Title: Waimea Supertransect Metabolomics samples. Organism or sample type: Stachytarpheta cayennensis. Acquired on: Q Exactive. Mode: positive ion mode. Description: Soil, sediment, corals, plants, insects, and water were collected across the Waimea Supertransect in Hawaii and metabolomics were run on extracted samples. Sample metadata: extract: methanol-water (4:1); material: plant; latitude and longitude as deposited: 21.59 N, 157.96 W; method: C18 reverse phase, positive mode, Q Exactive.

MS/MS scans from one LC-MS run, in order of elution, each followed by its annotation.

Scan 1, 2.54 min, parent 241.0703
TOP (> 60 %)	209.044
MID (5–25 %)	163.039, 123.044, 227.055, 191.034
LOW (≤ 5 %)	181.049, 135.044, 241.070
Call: Fragments: 227.055 C10H11O6+, 209.044 C10H9O5+, 191.034 C10H7O4+, 181.049 C9H9O4+, 163.039 C9H7O3+, 123.044 C7H7O2+. C11H13O6+; most likely C11H12O6 as [M+H]+. No structure assigned. Estimated probability 0.94.

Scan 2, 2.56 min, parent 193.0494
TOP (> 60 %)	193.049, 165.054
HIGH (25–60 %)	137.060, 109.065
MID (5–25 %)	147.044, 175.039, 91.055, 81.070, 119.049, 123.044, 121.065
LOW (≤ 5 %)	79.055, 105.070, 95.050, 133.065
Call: Composition C10H9O4+; not identified further. Possibly formed in the source. Estimated probability 1.00.

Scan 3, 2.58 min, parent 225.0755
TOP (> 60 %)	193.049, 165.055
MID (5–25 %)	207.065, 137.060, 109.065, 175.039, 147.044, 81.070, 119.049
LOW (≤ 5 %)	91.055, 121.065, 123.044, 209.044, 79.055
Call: Fragment formulas: 193.049 C10H9O4+, 165.055 C9H9O3+. C11H13O5+; most likely C11H12O5 as [M+H]+. No structure assigned. Estimated probability 0.86.
Candidates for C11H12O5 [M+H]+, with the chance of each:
  COC1OC(=O)c2c(O)c(C)c(O)c(C)c21 (in silico) 0.07
  COC(=O)C1=COC2OCC34OC3CC1C24 0.06
  COC(=O)c1c(C)cc(=O)c(O)c(O)c1C 0.04
  something else 0.83

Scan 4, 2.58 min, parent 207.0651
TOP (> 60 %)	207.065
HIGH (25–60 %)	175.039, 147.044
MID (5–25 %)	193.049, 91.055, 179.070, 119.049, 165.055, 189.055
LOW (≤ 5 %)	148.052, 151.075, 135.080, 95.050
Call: Composition C11H11O4+; not identified further. Estimated probability 1.00.

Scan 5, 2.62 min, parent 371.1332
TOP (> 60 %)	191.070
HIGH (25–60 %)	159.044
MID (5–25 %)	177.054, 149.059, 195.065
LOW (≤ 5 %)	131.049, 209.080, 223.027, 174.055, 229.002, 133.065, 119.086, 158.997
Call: Assigned ions: 191.070 C11H11O3+, 159.044 C10H7O2+. Composition C17H23O9+; not identified further. Estimated probability 0.99.

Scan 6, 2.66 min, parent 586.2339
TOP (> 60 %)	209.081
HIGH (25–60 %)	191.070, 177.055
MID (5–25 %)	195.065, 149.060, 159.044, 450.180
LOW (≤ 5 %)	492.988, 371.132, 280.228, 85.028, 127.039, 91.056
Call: C23H40NO16+; most likely C23H36O16 as [M+NH4]+. No structure assigned. Estimated probability 0.98.
Candidates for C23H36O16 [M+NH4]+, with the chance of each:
  COC(=O)C1=COC(OC2OC(COC3OC(CO)C(O)C(O)C3O)C(O)C(O)C2O)C2C(C)(O)CCC12O 0.12
  COC(=O)C1=COC(OC2OC(COC3OC(CO)C(O)C(O)C3O)C(O)C(O)C2O)C2C(C)C(O)CC12O 0.06
  something else 0.82

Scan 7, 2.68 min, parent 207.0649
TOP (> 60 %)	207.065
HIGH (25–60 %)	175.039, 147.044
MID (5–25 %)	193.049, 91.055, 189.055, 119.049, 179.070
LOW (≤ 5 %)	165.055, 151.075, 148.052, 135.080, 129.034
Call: Composition C11H11O4+; not identified further. Estimated probability 1.00.

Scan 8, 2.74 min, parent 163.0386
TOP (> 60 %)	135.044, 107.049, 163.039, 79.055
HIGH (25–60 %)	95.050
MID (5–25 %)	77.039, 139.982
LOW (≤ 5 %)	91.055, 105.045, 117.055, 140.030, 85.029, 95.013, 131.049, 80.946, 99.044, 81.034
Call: Composition C9H7O3+; not identified further. Estimated probability 1.00.

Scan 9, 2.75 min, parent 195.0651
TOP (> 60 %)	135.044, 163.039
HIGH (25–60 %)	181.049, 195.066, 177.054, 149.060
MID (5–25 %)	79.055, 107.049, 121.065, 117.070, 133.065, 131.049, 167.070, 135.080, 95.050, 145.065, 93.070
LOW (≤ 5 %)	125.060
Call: Peaks explained: 163.039 C9H7O3+, 135.044 C8H7O2+. Composition C10H11O4+; not identified further. Estimated probability 1.00.

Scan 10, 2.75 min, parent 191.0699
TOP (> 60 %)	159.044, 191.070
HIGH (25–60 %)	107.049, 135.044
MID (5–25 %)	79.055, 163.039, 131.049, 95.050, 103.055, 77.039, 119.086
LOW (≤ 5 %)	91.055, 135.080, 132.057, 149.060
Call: Composition C11H11O3+; not identified further. Estimated probability 1.00.

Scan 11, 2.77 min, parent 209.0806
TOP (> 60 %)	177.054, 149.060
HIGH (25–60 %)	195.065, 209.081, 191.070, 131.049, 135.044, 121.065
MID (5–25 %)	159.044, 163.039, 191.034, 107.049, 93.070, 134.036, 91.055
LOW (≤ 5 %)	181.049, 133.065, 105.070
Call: Peaks explained: 195.065 C10H11O4+, 191.070 C11H11O3+, 177.054 C10H9O3+, 149.060 C9H9O2+, 135.044 C8H7O2+, 131.049 C9H7O+. Composition C11H13O4+; not identified further. Possibly formed in the source. Estimated probability 1.00.

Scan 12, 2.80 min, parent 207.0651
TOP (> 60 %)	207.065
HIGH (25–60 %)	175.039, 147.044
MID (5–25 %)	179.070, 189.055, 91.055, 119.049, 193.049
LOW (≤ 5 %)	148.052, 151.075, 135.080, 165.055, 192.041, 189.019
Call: Composition C11H11O4+; not identified further. Estimated probability 1.00.

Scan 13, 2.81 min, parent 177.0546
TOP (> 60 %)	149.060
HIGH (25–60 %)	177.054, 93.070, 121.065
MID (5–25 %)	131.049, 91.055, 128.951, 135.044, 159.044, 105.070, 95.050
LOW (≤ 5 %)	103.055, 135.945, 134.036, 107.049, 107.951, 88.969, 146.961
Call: Main product ions: 149.060 C9H9O2+, 93.070 C7H9+. Composition C10H9O3+; not identified further. Estimated probability 1.00.

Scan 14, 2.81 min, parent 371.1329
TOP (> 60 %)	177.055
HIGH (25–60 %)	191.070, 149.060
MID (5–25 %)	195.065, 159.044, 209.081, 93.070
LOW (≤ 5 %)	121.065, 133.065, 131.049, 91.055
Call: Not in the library, but it fragments like Dehydrologanin (COC(=O)C1=COC(OC2OC(CO)C(O)C(O)C2O)C2C(C)C(=O)CC12) offset by -18.0106 = -H2O. That gives C17H23O9+. Likely change: water lost: an anhydro form, or an in-source dehydration ion of the same compound. Treat the relationship as a lead only.

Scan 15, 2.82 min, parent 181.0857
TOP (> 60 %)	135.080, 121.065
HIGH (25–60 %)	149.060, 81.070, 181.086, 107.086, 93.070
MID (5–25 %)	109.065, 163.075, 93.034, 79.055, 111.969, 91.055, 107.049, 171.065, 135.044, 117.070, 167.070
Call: Fragments: 149.060 C9H9O2+, 135.080 C9H11O+, 121.065 C8H9O+, 81.070 C6H9+. Composition C10H13O3+; not identified further. Estimated probability 1.00.

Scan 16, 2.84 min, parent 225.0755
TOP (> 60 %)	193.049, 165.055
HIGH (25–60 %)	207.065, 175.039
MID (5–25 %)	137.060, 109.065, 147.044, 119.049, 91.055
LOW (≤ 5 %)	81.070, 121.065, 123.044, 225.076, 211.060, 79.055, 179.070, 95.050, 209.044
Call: Main product ions: 207.065 C11H11O4+, 193.049 C10H9O4+, 175.039 C10H7O3+, 165.055 C9H9O3+. Composition C11H13O5+; not identified further. Estimated probability 1.00.

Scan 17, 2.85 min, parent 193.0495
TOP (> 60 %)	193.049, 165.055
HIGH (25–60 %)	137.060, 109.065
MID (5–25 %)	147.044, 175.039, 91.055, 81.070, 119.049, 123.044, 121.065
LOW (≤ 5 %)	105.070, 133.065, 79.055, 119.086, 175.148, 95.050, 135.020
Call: Composition C10H9O4+; not identified further. Possibly formed in the source. Estimated probability 1.00.

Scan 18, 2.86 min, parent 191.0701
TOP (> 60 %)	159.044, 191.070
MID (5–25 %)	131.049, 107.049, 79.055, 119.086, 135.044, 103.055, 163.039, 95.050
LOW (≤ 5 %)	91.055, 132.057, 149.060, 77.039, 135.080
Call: Composition C11H11O3+; not identified further. Estimated probability 1.00.

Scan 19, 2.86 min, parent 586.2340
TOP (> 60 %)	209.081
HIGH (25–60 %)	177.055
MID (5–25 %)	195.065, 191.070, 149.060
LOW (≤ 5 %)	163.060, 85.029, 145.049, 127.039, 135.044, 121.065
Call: C23H40NO16+; most likely C23H36O16 as [M+NH4]+. No structure assigned. Estimated probability 0.99.
Candidates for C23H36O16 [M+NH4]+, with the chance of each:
  COC(=O)C1=COC(OC2OC(COC3OC(CO)C(O)C(O)C3O)C(O)C(O)C2O)C2C(C)(O)CCC12O 0.12
  COC(=O)C1=COC(OC2OC(COC3OC(CO)C(O)C(O)C3O)C(O)C(O)C2O)C2C(C)C(O)CC12O 0.06
  something else 0.82

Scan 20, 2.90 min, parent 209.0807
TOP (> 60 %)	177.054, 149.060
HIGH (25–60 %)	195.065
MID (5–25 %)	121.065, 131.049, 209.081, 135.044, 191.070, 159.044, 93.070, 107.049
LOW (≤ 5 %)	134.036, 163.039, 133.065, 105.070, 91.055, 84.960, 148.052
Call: Peaks explained: 195.065 C10H11O4+, 177.054 C10H9O3+, 149.060 C9H9O2+, 135.044 C8H7O2+, 131.049 C9H7O+, 121.065 C8H9O+. Composition C11H13O4+; not identified further. Possibly formed in the source. Estimated probability 1.00.

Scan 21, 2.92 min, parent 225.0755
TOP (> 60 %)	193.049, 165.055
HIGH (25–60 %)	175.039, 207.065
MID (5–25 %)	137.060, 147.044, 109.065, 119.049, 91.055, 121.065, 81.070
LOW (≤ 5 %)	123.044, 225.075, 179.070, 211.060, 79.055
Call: Composition C11H13O5+; not identified further. Estimated probability 1.00.

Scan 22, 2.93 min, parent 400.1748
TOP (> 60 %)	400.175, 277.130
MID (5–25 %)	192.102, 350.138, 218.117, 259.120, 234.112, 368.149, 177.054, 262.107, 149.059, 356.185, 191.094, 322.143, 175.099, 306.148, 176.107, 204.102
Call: Assigned ions: 350.138 C21H20NO4+, 234.112 C13H16NO3+, 218.117 C13H16NO2+, 192.102 C11H14NO2+. Tentative composition C22H26NO6+. Estimated probability 0.87.

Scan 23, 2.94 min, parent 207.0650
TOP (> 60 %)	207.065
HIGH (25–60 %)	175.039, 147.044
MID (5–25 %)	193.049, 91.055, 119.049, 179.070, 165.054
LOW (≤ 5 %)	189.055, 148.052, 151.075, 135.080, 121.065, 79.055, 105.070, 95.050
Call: Fragment formulas: 193.049 C10H9O4+, 179.070 C10H11O3+, 175.039 C10H7O3+, 147.044 C9H7O2+, 119.049 C8H7O+, 91.055 C7H7+. Composition C11H11O4+; not identified further. Estimated probability 1.00.

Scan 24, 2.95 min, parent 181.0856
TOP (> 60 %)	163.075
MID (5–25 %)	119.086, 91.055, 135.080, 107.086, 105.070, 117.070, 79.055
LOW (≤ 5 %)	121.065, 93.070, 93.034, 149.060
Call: C10H13O3+; most likely C10H12O3 as [M+H]+. No structure assigned. Estimated probability 0.87.

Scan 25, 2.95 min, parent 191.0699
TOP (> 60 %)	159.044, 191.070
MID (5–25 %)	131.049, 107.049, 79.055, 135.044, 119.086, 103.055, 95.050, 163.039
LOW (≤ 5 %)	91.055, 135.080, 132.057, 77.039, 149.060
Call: Composition C11H11O3+; not identified further. Estimated probability 1.00.

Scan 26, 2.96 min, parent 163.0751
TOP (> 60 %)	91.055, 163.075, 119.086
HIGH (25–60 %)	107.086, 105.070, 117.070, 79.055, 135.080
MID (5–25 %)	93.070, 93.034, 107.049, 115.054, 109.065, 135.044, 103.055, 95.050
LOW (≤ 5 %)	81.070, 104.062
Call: Composition C10H11O2+; not identified further. Estimated probability 1.00.

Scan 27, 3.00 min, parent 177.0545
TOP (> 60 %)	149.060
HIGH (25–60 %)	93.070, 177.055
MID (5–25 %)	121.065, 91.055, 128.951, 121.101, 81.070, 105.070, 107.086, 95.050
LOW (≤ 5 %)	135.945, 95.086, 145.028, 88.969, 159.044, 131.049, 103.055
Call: Composition C10H9O3+; not identified further. Estimated probability 1.00.

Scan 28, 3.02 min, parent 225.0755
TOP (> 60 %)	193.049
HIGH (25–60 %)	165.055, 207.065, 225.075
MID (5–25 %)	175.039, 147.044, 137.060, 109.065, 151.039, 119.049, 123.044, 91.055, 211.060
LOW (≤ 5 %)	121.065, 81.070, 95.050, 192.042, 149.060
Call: Composition C11H13O5+; not identified further. Estimated probability 1.00.

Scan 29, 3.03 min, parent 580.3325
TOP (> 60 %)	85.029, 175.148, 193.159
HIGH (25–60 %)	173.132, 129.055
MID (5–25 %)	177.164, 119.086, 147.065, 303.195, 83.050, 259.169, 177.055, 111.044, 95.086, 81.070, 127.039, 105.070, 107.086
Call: Fragment formulas: 193.159 C13H21O+, 177.164 C13H21+, 175.148 C13H19+, 173.132 C13H17+, 129.055 C6H9O3+, 85.029 C4H5O2+. C27H50NO12+; most likely C27H46O12 as [M+NH4]+. No structure assigned. Estimated probability 0.99.
